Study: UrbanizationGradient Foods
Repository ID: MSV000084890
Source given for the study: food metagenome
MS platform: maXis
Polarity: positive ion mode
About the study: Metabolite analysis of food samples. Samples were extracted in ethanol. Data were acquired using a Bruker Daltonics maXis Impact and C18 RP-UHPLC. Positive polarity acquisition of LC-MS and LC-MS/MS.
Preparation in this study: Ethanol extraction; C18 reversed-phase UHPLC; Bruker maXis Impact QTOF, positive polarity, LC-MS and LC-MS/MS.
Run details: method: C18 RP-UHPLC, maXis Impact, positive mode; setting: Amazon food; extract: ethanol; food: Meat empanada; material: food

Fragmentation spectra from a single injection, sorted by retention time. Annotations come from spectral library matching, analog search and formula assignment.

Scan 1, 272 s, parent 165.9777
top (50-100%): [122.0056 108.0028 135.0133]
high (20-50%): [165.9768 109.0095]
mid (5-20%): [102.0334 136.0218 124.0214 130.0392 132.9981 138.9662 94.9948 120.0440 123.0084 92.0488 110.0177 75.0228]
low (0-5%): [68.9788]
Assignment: The ion is C7H4NS2+. Another ion of the same compound would help confirm this.
Fragment ions: 68.9788 C3HS+ loss of C4H3NS | 94.9948 C5H3S+ loss of C2HNS | 102.0334 C7H4N+ loss of S2 | 108.0028 C6H4S+• | 122.0056 C6H4NS+ loss of CS | 165.9768 C7H4NS2+ precursor

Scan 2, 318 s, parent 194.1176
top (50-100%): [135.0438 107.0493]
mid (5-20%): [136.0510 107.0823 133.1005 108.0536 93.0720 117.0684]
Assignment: The ion is C11H16NO2+.
Possible structures (probability): (4-carboxyphenyl)methyl-trimethylazanium, C[N+](C)(C)Cc1ccc(C(=O)O)cc1 as [M]+ (14%) | 2-phenyl-2-(trimethylazaniumyl)acetate, C[N+](C)(C)C(C(=O)[O-])c1ccccc1 as [M+H]+ (3%) | C[N+](C)(C)CC(=O)c1ccc(O)cc1 as [M]+ (in silico) (3%) | other (80%)
Fragment ions: 107.0493 C7H7O+ loss of C4H9NO | 133.1005 C10H13+ loss of CH3NO2 | 135.0438 C8H7O2+ loss of C3H9N | 136.0510 C8H8O2+•

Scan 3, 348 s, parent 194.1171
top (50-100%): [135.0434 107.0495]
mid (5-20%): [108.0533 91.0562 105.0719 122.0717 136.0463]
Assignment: The ion is C11H16NO2+.
Possible structures (probability): (4-carboxyphenyl)methyl-trimethylazanium, C[N+](C)(C)Cc1ccc(C(=O)O)cc1 as [M]+ (14%) | 2-phenyl-2-(trimethylazaniumyl)acetate, C[N+](C)(C)C(C(=O)[O-])c1ccccc1 as [M+H]+ (3%) | C[N+](C)(C)CC(=O)c1ccc(O)cc1 as [M]+ (in silico) (3%) | other (80%)
Fragment ions: 107.0495 C7H7O+ loss of C4H9NO | 135.0434 C8H7O2+ loss of C3H9N

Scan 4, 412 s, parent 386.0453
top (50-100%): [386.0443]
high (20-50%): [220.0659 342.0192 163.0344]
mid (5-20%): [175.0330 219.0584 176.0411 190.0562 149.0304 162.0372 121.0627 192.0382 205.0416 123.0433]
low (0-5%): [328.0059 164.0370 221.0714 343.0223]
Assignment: C18H16N3OS3+; most likely C18H15N3OS3 as [M+H]+. No structure assigned. Class: Benzothiazoles.
Possible structures for C18H15N3OS3 [M+H]+ (probability): c1ccc2sc(Sc3ccc4nc(N5CCOCC5)sc4c3)nc2c1 (in silico) (11%) | c1ccc2sc(Sc3cc4c(N5CCOCC5)nccc4s3)nc2c1 (in silico) (3%) | other (86%)
Fragment ions: 121.0627 C6H7N3+• | 162.0372 C9H8NS+ | 175.0330 C9H7N2S+ | 190.0562 C10H10N2S+• | 205.0416 C10H9N2OS+ loss of C8H7NS2 | 219.0584 C11H11N2OS+ loss of C7H5NS2 | 220.0659 C11H12N2OS+• | 328.0059 C17H12OS3+• | 342.0192 C16H12N3S3+ loss of C2H4O | 386.0443 C18H16N3OS3+ precursor

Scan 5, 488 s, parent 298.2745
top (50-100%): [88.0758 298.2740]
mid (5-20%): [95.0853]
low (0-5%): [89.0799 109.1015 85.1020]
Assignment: C18H36NO2+; most likely C18H35NO2 as [M+H]+. No structure assigned.
Possible structures for C18H35NO2 [M+H]+ (probability): 1-morpholin-4-yltetradecan-1-one, CCCCCCCCCCCCCC(=O)N1CCOCC1 (36%) | other (64%)
Fragment ions: 85.1020 C6H13+ | 88.0758 C4H10NO+ | 95.0853 C7H11+ | 109.1015 C8H13+ loss of C10H23NO2 | 298.2740 C18H36NO2+ precursor

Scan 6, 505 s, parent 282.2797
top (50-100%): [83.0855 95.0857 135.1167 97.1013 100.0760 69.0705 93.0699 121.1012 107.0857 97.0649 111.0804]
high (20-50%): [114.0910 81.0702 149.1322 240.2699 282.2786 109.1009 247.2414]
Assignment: The ion is C18H36NO+. Class: Fatty Acyls.
Fragment ions: 69.0705 C5H9+ | 81.0702 C6H9+ | 83.0855 C6H11+ loss of C12H25NO | 93.0699 C7H9+ loss of C11H27NO | 95.0857 C7H11+ loss of C11H25NO | 97.0649 C6H9O+ loss of C12H27N | 97.1013 C7H13+ loss of C11H23NO | 100.0760 C5H10NO+ loss of C13H26 | 107.0857 C8H11+ loss of C10H25NO | 109.1009 C8H13+ loss of C10H23NO | 111.0804 C7H11O+ loss of C11H25N | 114.0910 C6H12NO+ loss of C12H24 | 121.1012 C9H13+ loss of C9H23NO | 135.1167 C10H15+ loss of C8H21NO | 149.1322 C11H17+ loss of C7H19NO | 247.2414 C18H31+ loss of H2O + NH3 | 282.2786 C18H36NO+ precursor

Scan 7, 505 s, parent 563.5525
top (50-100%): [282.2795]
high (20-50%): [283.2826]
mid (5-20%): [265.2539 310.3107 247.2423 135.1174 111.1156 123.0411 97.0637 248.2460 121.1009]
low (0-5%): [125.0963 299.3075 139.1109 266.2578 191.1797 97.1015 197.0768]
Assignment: The ion is C36H71N2O2+. Class: Fatty Acyls.
Fragment ions: 97.0637 C6H9O+ | 97.1015 C7H13+ | 121.1009 C9H13+ | 125.0963 C8H13O+ | 135.1174 C10H15+ | 139.1109 C9H15O+ | 191.1797 C14H23+ | 247.2423 C18H31+ | 282.2795 C18H36NO+ | 310.3107 C20H40NO+

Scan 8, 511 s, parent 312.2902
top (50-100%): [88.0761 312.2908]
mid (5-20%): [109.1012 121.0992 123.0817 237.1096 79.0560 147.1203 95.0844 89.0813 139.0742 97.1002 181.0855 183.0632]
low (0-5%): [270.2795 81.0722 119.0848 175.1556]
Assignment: The ion is C19H38NO2+.
Fragment ions: 88.0761 C4H10NO+ | 97.1002 C7H13+ | 109.1012 C8H13+ | 119.0848 C9H11+ loss of C10H27NO2 | 139.0742 C8H11O2+ loss of C11H27N | 270.2795 C17H36NO+ loss of C2H2O | 312.2908 C19H38NO2+ precursor

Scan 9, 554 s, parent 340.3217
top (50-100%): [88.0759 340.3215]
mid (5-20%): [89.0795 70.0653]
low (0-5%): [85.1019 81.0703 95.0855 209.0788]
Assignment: Level 3: related to the [M+H]+ ion of Thr-C17:0, CCCCCCCCCCCCCCCCC(=O)NC(C(=O)O)C(C)O, with -O2 (-31.9898 Da). Formula C21H41NO2, [M+H]+. Treat the relationship as a lead only.
Fragment ions: 70.0653 C4H8N+ | 81.0703 C6H9+ | 85.1019 C6H13+ | 88.0759 C4H10NO+ | 95.0855 C7H11+ | 340.3215 C21H42NO2+ precursor

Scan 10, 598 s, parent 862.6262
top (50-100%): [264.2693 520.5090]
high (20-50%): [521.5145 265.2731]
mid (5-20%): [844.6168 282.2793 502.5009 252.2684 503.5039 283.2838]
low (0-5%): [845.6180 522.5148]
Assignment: Hex2Cer 18:1;O2/16:0, C46H87NO13, [M+H]+ (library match). Double-bond positions are not determined. Compound class: dihexosylceramide.
Fragment ions: 252.2684 C17H34N+ | 264.2693 C18H34N+ | 282.2793 C18H36NO+ | 520.5090 C34H66NO2+ | 844.6168 C46H86NO12+ loss of H2O

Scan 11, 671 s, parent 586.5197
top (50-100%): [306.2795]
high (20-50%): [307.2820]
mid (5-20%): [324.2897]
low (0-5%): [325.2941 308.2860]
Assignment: C38H68NO3+; most likely C38H67NO3 as [M+H]+. No structure assigned. Class: Fatty Acyls.
Possible structures for C38H67NO3 [M+H]+ (probability): CCCCCC=CCC=CCCCCCCCC(=O)NCCOC(=O)CCCCCCCC=CCC=CCCCCC (in silico) (18%) | CCCCCC=CCC=CCCCCCCCC(=O)N(CCO)C(=O)CCCCCCCC=CCC=CCCCCC (4%) | other (78%)
Fragment ions: 306.2795 C20H36NO+ | 324.2897 C20H38NO2+

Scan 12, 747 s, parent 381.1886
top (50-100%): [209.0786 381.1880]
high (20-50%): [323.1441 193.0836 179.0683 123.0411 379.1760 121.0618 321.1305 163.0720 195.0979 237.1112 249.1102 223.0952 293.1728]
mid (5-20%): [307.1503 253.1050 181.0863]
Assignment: C18H30NaO7+; most likely C18H30O7 as [M+Na]+. No structure assigned.
Fragment ions: 121.0618 C6H10NaO+ | 163.0720 C8H12NaO2+ | 179.0683 C8H12NaO3+ | 181.0863 C10H13O3+ | 193.0836 C9H14NaO3+ loss of C9H16O4 | 195.0979 C9H16NaO3+ loss of C9H14O4 | 223.0952 C12H15O4+ loss of C6H15NaO3 | 249.1102 C12H18NaO4+ loss of C6H12O3 | 253.1050 C11H18NaO5+ loss of C7H12O2 | 307.1503 C15H24NaO5+ loss of C3H6O2 | 321.1305 C15H22NaO6+ loss of C3H8O | 323.1441 C15H24NaO6+ loss of C3H6O | 381.1880 C18H30NaO7+ precursor

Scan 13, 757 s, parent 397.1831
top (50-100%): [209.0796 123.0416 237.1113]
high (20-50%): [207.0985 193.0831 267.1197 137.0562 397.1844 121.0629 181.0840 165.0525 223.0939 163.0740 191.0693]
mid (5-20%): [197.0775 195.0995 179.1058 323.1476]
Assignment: C18H30NaO8+; most likely C18H30O8 as [M+Na]+. No structure assigned.
Fragment ions: 121.0629 C6H10NaO+ | 137.0562 C6H10NaO2+ | 165.0525 C7H10NaO3+ | 179.1058 C11H15O2+ | 181.0840 C8H14NaO3+ | 191.0693 C11H11O3+ | 193.0831 C9H14NaO3+ | 195.0995 C9H16NaO3+ | 197.0775 C8H14NaO4+ | 207.0985 C10H16NaO3+ loss of C8H14O5 | 223.0939 C10H16NaO4+ loss of C8H14O4 | 267.1197 C12H20NaO5+ loss of C6H10O3 | 397.1844 C18H30NaO8+ precursor

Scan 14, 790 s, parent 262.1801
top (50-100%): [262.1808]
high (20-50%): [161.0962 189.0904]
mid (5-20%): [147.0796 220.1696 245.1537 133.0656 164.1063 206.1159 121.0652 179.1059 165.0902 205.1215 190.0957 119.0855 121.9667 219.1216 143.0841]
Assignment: The ion is C16H24NO2+.
Fragment ions: 119.0855 C9H11+ loss of C7H13NO2 | 121.0652 C8H9O+ loss of C8H15NO | 147.0796 C10H11O+ loss of C6H13NO | 161.0962 C11H13O+ loss of C5H11NO | 164.1063 C10H14NO+ loss of C6H10O | 165.0902 C10H13O2+ loss of C6H11N | 179.1059 C11H15O2+ loss of C5H9N | 189.0904 C12H13O2+ loss of C4H11N | 205.1215 C13H17O2+ loss of C3H7N | 220.1696 C14H22NO+ loss of C2H2O | 245.1537 C16H21O2+ loss of NH3 | 262.1808 C16H24NO2+ precursor
